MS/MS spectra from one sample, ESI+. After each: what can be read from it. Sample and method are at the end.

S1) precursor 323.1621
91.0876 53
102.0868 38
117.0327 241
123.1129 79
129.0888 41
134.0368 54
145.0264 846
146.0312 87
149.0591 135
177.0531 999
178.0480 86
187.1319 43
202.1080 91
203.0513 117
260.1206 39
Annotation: Likely formula C16H22N2O5 ([M+H]+, ion C16H23N2O5+). Likely class: Cinnamic acids and derivatives. Estimated probability 0.96. RT = 0.6 min.
Chance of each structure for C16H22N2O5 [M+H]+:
- Feruloyl lysine, COc1cc(C=CC(=O)NCCCCC(N)C(=O)O)ccc1O (in silico): 0.12
- COc1cc(C=CC(=O)NC(CCCCN)C(=O)O)ccc1O (in silico): 0.03
- something else: 0.85
Annotated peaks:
- 117.0327 C8H5O+
- 149.0591 C9H9O2+ (loss of C7H14N2O3)
- 177.0531 C10H9O3+ (loss of C6H14N2O2)
- 187.1319 C10H19O3+ (loss of C6H4N2O2)
- 202.1080 C9H16NO4+ (loss of C7H7NO)

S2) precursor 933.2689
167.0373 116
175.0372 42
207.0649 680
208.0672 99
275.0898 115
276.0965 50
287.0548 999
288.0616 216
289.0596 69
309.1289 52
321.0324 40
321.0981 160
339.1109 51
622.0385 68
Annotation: The ion is C43H49O23+. Likely class: Flavonoids. Estimated probability 0.98. RT = 2.1 min.
Annotated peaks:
- 207.0649 C11H11O4+
- 275.0898 C15H15O5+
- 287.0548 C15H11O6+
- 288.0616 C15H12O6+•
- 321.0981 C16H17O7+

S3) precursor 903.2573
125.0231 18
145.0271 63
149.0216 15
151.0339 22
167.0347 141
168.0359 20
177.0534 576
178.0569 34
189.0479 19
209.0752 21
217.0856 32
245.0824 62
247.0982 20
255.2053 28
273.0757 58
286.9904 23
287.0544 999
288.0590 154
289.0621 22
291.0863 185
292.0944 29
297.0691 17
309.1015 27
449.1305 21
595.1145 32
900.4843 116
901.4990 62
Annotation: Likely formula C42H46O22 ([M+H]+, ion C42H47O22+). Likely class: Flavonoids. Estimated probability 0.94. RT = 2.3 min.
Chance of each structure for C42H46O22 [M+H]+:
- COc1cc(C=CC(=O)OCC2(O)COC(OC3C(Oc4c(-c5ccc(O)cc5)oc5cc(O)cc(O)c5c4=O)OC(COC4OC(C)C(O)C(O)C4O)C(O)C3O)C2O)ccc1O (in silico): 0.21
- something else: 0.79
Annotated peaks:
- 145.0271 C9H5O2+
- 177.0534 C10H9O3+
- 273.0757 C15H13O5+
- 287.0544 C15H11O6+
- 291.0863 C15H15O6+

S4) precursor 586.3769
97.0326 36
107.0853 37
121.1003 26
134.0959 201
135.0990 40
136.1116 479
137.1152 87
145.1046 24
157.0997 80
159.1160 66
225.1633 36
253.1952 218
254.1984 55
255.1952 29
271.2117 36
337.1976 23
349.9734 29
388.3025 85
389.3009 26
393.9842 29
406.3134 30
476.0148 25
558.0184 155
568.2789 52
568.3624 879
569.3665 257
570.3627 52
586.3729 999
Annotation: The ion is C34H52NO7+. Estimated probability 0.91. RT = 2.3 min.
Annotated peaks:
- 107.0853 C8H11+
- 134.0959 C9H12N+
- 136.1116 C9H14N+
- 157.0997 C12H13+
- 159.1160 C12H15+
- 225.1633 C17H21+
- 253.1952 C19H25+
- 388.3025 C21H42NO5+ (loss of C13H10O2)
- 568.3624 C34H50NO6+ (loss of H2O)
- 586.3729 C34H52NO7+ (precursor)

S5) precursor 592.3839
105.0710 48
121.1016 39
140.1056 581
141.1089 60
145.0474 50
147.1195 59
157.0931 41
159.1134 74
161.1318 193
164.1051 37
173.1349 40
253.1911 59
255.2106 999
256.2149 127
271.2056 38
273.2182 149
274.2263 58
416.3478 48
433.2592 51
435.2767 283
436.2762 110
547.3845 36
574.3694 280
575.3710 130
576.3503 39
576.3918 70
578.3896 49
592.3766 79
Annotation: Likely formula C33H53NO8 ([M+H]+, ion C33H54NO8+). Likely class: Steroids and steroid derivatives. Estimated probability 0.91. RT = 2.5 min.
Chance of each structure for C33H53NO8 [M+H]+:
- CC1CNC2(OC3CC4C5CCC6CC(OC7OC(CO)C(O)C(O)C7O)CCC6(C)C5CCC4(C)C3C2C)C(=O)C1 (in silico): 0.11
- CC1CN=C(C(C)C2CCC3C4CC(O)C5CC(OC6OC(CO)C(O)C(O)C6O)CCC5(C)C4CCC23C)CC1=O (in silico): 0.04
- something else: 0.85
Annotated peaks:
- 140.1056 C8H14NO+
- 161.1318 C12H17+
- 255.2106 C19H27+
- 433.2592 C25H37O6+ (loss of C8H17NO2)
- 574.3694 C33H52NO7+ (loss of H2O)
- 592.3766 C33H54NO8+ (precursor)

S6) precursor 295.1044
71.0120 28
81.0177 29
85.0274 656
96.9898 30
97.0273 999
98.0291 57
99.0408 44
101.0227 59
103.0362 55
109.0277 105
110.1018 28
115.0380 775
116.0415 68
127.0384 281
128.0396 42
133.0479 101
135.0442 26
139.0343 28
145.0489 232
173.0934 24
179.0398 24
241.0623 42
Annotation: The ion is C11H19O9+. Estimated probability 1.00. RT = 2.6 min.
Annotated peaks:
- 85.0274 C4H5O2+
- 97.0273 C5H5O2+ (loss of C6H14O7)
- 101.0227 C4H5O3+ (loss of C7H14O6)
- 109.0277 C6H5O2+ (loss of C5H14O7)
- 115.0380 C5H7O3+ (loss of C6H12O6)
- 127.0384 C6H7O3+ (loss of C5H12O6)
- 145.0489 C6H9O4+ (loss of C5H10O5)

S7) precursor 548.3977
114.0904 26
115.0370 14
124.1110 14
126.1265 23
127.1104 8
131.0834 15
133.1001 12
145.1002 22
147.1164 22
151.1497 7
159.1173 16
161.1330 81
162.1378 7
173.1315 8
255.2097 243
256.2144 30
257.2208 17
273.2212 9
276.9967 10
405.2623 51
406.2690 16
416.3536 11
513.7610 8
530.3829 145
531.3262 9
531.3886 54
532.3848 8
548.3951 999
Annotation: Likely formula C32H53NO6 ([M+H]+, ion C32H54NO6+). Likely class: Steroids and steroid derivatives. Estimated probability 0.95. RT = 3.0 min.
Chance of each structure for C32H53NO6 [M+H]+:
- CC1CCC2(NC1)OC1CC3C4CCC5CC(OC6OCC(O)C(O)C6O)CCC5(C)C4CCC3(C)C1C2C (in silico): 0.19
- something else: 0.81
Annotated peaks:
- 114.0904 C6H12NO+
- 124.1110 C8H14N+
- 126.1265 C8H16N+
- 133.1001 C10H13+
- 145.1002 C11H13+
- 147.1164 C11H15+
- 159.1173 C12H15+
- 161.1330 C12H17+
- 255.2097 C19H27+
- 405.2623 C24H37O5+ (loss of C8H17NO)
- 416.3536 C27H46NO2+ (loss of C5H8O4)
- 530.3829 C32H52NO5+ (loss of H2O)
- 548.3951 C32H54NO6+ (precursor)

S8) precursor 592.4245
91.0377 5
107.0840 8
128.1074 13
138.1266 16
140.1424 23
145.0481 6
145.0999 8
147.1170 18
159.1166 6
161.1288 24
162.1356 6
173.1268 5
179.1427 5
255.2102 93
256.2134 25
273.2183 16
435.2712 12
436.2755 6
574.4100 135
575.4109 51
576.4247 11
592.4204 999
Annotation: Likely formula C34H57NO7 ([M+H]+, ion C34H58NO7+). Likely class: Steroids and steroid derivatives. Estimated probability 0.90. RT = 3.1 min.
Chance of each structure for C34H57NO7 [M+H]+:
- CC1CCC2(OC3CC4C5CCC6CC(OC7OC(CO)C(O)C(O)C7O)CCC6(C)C5CCC4(C)C3C2C)N(C)C1 (in silico): 0.18
- something else: 0.82
Annotated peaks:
- 128.1074 C7H14NO+
- 138.1266 C9H16N+
- 140.1424 C9H18N+
- 145.0999 C11H13+
- 147.1170 C11H15+
- 159.1166 C12H15+
- 179.1427 C12H19O+
- 255.2102 C19H27+
- 435.2712 C25H39O6+ (loss of C9H19NO)
- 574.4100 C34H56NO6+ (loss of H2O)
- 592.4204 C34H58NO7+ (precursor)

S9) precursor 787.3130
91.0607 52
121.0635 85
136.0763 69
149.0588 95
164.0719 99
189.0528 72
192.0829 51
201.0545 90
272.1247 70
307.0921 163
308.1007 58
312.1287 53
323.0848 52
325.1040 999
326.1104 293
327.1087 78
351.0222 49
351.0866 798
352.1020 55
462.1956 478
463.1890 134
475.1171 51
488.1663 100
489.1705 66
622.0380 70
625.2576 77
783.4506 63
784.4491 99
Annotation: Likely formula C42H46N2O13 ([M+H]+, ion C42H47N2O13+). Likely class: 2-arylbenzofuran flavonoids. Estimated probability 0.95. RT = 3.1 min.
Annotated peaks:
- 121.0635 C8H9O+
- 136.0763 C8H10NO+
- 149.0588 C9H9O2+
- 201.0545 C12H9O3+
- 307.0921 C14H15N2O6+
- 312.1287 C11H22NO9+
- 325.1040 C14H17N2O7+
- 326.1104 C14H18N2O7+•
- 352.1020 C16H18NO8+
- 462.1956 C20H32NO11+

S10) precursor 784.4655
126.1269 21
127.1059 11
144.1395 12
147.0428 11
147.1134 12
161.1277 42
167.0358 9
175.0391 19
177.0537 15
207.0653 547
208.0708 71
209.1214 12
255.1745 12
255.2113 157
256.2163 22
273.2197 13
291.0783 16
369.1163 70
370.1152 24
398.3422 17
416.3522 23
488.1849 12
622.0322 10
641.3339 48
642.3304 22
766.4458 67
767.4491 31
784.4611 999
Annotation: Likely formula C44H65NO11 ([M+H]+, ion C44H66NO11+). Likely class: Steroids and steroid derivatives. Estimated probability 0.91. RT = 3.2 min.
Chance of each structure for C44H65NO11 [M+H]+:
- COc1cc(C=CC(=O)OCC2OC(OC3CCC4(C)C(CCC5C4CCC4(C)C5CC5OC6(CCC(C)CN6)C(C)C54)C3)C(O)C(O)C2O)cc(OC)c1O (in silico): 0.14
- COc1cc(C=CC(=O)OC2C(OC3CCC4(C)C(CCC5C4CCC4(C)C5CC5OC6(CCC(C)CN6)C(C)C54)C3)OC(CO)C(O)C2O)cc(OC)c1O (in silico): 0.05
- something else: 0.81
Annotated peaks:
- 207.0653 C11H11O4+
- 255.2113 C19H27+
- 369.1163 C17H21O9+
- 416.3522 C27H46NO2+
- 641.3339 C36H49O10+ (loss of C8H17NO)
- 766.4458 C44H64NO10+ (loss of H2O)
- 784.4611 C44H66NO11+ (precursor)

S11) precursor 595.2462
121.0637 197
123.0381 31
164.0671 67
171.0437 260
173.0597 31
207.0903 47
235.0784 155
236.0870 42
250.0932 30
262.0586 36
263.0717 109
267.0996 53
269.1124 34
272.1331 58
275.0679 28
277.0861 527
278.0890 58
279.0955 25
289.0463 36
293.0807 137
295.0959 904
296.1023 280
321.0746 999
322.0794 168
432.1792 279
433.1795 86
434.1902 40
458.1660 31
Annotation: Likely formula C35H34N2O7 ([M+H]+, ion C35H35N2O7+). Likely class: 2-arylbenzofuran flavonoids. Estimated probability 0.95. RT = 4.1 min.
Chance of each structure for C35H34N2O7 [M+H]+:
- COc1cc(C2Oc3ccc(C=CC(=O)NCCc4ccc(O)cc4)cc3C2C(=O)NCCc2ccc(O)cc2)ccc1O: 0.30
- something else: 0.70
Annotated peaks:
- 121.0637 C8H9O+
- 171.0437 C11H7O2+
- 207.0903 C14H11N2+
- 267.0996 C17H15O3+
- 277.0861 C18H13O3+
- 293.0807 C18H13O4+
- 295.0959 C18H15O4+
- 296.1023 C18H16O4+•
- 321.0746 C19H13O5+
- 432.1792 C26H26NO5+ (loss of C9H9NO2)
- 433.1795 C30H25O3+ (loss of C5H10N2O4)

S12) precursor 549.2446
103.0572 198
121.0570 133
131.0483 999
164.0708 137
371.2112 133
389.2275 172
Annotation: No annotation. RT = 4.8 min

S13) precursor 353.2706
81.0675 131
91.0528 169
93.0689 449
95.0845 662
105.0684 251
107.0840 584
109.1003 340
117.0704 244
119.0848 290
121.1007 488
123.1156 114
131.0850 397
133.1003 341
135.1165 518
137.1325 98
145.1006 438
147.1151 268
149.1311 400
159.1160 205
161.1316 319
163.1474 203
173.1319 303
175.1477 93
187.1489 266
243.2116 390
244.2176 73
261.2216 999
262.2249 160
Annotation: Lipid MG 18:3 (C21H36O4, [M+H]+); chains and positions are not fixed. Estimated probability 0.91. RT = 6.5 min.
Annotated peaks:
- 93.0689 C7H9+
- 95.0845 C7H11+
- 109.1003 C8H13+
- 117.0704 C9H9+
- 119.0848 C9H11+
- 121.1007 C9H13+
- 123.1156 C9H15+
- 131.0850 C10H11+
- 133.1003 C10H13+
- 135.1165 C10H15+
- 137.1325 C10H17+
- 145.1006 C11H13+
- 149.1311 C11H17+
- 159.1160 C12H15+ (loss of C9H22O4)
- 161.1316 C12H17+ (loss of C9H20O4)
- 163.1474 C12H19+ (loss of C9H18O4)
- 173.1319 C13H17+ (loss of C8H20O4)
- 175.1477 C13H19+ (loss of C8H18O4)
- 261.2216 C18H29O+ (loss of C3H8O3)

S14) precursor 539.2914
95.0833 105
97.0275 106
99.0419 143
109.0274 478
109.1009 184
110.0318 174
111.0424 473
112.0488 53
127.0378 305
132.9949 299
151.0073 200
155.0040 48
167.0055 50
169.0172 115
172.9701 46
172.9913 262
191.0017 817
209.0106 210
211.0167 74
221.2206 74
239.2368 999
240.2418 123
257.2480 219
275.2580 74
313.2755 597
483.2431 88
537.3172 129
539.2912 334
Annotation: The ion is C25H47O10S+. Another ion of the same compound would help confirm this. Estimated probability 0.97. RT = 6.6 min.
Annotated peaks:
- 97.0275 C5H5O2+
- 109.0274 C6H5O2+
- 109.1009 C8H13+
- 127.0378 C6H7O3+
- 132.9949 C4H5O3S+
- 172.9913 C2H5O9+
- 191.0017 C2H7O10+
- 209.0106 C6H9O6S+
- 239.2368 C16H31O+
- 257.2480 C16H33O2+
- 275.2580 C16H35O3+
- 539.2912 C25H47O10S+ (precursor)

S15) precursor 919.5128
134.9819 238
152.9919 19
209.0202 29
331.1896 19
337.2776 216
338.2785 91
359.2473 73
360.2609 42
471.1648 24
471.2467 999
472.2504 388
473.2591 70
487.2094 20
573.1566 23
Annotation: The ion is C44H82NaO14P2+. Estimated probability 0.91. RT = 7.4 min.
Chance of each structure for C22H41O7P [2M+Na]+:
- CCCCCC=CCC=CCCCCCCCC(=O)OCC(O)COP(=O)(O)OC: 0.30
- CCCCCC=CCC=CCCCCCCCC(=O)OC(CO)COP(=O)(O)OC (in silico): 0.04
- something else: 0.66
Annotated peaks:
- 134.9819 CH5NaO4P+

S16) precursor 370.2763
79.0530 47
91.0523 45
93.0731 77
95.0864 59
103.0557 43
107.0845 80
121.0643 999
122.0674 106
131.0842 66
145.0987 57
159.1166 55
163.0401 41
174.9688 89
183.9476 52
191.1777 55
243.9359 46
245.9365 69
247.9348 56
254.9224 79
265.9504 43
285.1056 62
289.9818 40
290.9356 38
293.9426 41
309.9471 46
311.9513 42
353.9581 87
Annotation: The ion is C24H36NO2+. Estimated probability 0.99. RT = 8.0 min.
Annotated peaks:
- 79.0530 C6H7+
- 107.0845 C8H11+
- 121.0643 C8H9O+
- 131.0842 C10H11+
- 159.1166 C12H15+
- 191.1777 C14H23+ (loss of C10H13NO2)

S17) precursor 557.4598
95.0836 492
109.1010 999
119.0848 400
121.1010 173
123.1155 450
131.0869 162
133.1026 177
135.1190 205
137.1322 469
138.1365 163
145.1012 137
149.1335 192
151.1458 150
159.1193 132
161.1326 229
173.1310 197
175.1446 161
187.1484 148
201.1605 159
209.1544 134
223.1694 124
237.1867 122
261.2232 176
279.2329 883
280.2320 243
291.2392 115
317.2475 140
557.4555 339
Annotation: The ion is C36H61O4+. Estimated probability 1.00. RT = 9.8 min.
Annotated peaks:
- 109.1010 C8H13+
- 119.0848 C9H11+
- 121.1010 C9H13+
- 123.1155 C9H15+
- 137.1322 C10H17+
- 145.1012 C11H13+
- 161.1326 C12H17+
- 173.1310 C13H17+
- 187.1484 C14H19+
- 223.1694 C14H23O2+
- 279.2329 C18H31O2+
- 317.2475 C21H33O2+
- 557.4555 C36H61O4+ (precursor)

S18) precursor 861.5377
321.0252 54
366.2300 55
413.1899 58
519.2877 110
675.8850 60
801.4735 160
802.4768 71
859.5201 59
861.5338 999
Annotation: No annotation. RT = 10.0 min

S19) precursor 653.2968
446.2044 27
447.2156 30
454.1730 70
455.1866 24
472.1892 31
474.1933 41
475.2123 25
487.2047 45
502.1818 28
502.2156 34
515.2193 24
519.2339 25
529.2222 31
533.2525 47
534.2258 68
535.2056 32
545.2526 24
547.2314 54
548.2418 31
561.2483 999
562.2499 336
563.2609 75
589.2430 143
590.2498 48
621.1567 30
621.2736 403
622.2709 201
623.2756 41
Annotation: Likely formula C37H40N4O7 ([M+H]+, ion C37H41N4O7+). Likely class: Tetrapyrroles and derivatives. Estimated probability 0.92. RT = 10.9 min.
Annotated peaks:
- 454.1730 C27H24N3O4+ (loss of C10H17NO3)
- 474.1933 C34H24N3+ (loss of C3H17NO7)
- 534.2258 C34H32NO5+ (loss of C3H9N3O2)
- 547.2314 C33H31N4O4+ (loss of C4H10O3)
- 561.2483 C34H33N4O4+ (loss of C3H8O3)
- 589.2430 C35H33N4O5+ (loss of C2H8O2)

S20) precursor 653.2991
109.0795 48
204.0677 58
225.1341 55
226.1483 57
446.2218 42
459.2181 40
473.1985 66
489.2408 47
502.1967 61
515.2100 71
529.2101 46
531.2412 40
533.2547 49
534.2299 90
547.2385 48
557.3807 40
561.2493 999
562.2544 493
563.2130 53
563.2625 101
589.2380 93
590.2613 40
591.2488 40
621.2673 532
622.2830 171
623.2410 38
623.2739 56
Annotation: Likely formula C37H40N4O7 ([M+H]+, ion C37H41N4O7+). Likely class: Tetrapyrroles and derivatives. Estimated probability 0.91. RT = 11.2 min.
Chance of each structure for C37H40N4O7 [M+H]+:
- C=Cc1c2[nH]c(c1C)C=C1N=C(C(=C(O)C(=O)OC)C3=NC(=CC4=NC(=C2)C(C)=C4CC)C(C)=C3C(=O)OC)C(CCC(=O)OC)C1C: 0.14
- C=Cc1c(C)c2cc3nc(c4c5nc(cc6[nH]c(cc1[nH]2)c(C)c6CC)C(C)=C5C(=O)OC4(OC)C(=O)OC)C(CCC(=O)OC)C3C: 0.09
- C=CC1=C(C)C2=NC1=Cc1[nH]c(c(CC)c1C)C=C1N=C(C(C(=O)OC)=C1C)C(C(=O)OC)=C1N=C(C2=CO)C(C)C1CCC(=O)OC: 0.08
- something else: 0.69
Annotated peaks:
- 225.1341 C10H17N4O2+
- 446.2218 C30H28N3O+
- 489.2408 C34H33O3+ (loss of C3H8N4O4)
- 561.2493 C34H33N4O4+ (loss of C3H8O3)
- 563.2130 C34H31N2O6+ (loss of C3H10N2O)
- 563.2625 C34H35N4O4+ (loss of C3H6O3)
- 621.2673 C36H37N4O6+ (loss of CH4O)

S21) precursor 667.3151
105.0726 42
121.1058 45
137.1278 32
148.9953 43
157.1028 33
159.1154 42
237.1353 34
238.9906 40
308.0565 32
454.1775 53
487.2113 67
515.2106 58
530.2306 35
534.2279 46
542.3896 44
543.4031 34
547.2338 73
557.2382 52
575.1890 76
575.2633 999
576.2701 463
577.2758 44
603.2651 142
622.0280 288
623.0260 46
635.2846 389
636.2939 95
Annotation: Likely formula C38H42N4O7 ([M+H]+, ion C38H43N4O7+). Likely class: Tetrapyrroles and derivatives. Estimated probability 0.92. RT = 11.5 min.
Annotated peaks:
- 159.1154 C12H15+
- 454.1775 C27H24N3O4+
- 534.2279 C34H32NO5+ (loss of C4H11N3O2)
- 547.2338 C33H31N4O4+ (loss of C5H12O3)
- 557.2382 C31H33N4O6+ (loss of C7H10O)
- 575.2633 C35H35N4O4+ (loss of C3H8O3)
- 635.2846 C37H39N4O6+ (loss of CH4O)

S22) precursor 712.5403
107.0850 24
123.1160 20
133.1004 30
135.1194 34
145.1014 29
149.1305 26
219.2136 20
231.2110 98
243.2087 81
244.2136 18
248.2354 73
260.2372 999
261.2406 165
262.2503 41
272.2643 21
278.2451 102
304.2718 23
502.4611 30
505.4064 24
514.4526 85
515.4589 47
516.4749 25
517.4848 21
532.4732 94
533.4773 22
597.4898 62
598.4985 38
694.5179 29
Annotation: Likely formula C40H73NO9 ([M+H]+, ion C40H74NO9+). Likely class: Sphingolipids. Estimated probability 0.96. RT = 13.3 min.
Annotated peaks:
- 231.2110 C17H27+
- 243.2087 C18H27+
- 248.2354 C17H30N+
- 260.2372 C18H30N+
- 515.4589 C38H59+ (loss of C2H15NO9)
- 532.4732 C34H62NO3+ (loss of C6H12O6)
- 597.4898 C39H65O4+ (loss of CH9NO5)

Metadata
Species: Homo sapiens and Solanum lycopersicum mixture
Mass spectrometer: maXis
Material: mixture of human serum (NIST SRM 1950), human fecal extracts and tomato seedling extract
Serum percent: 0
Extract: 70/30 methanol/water, SPE Oasis HLB
Study: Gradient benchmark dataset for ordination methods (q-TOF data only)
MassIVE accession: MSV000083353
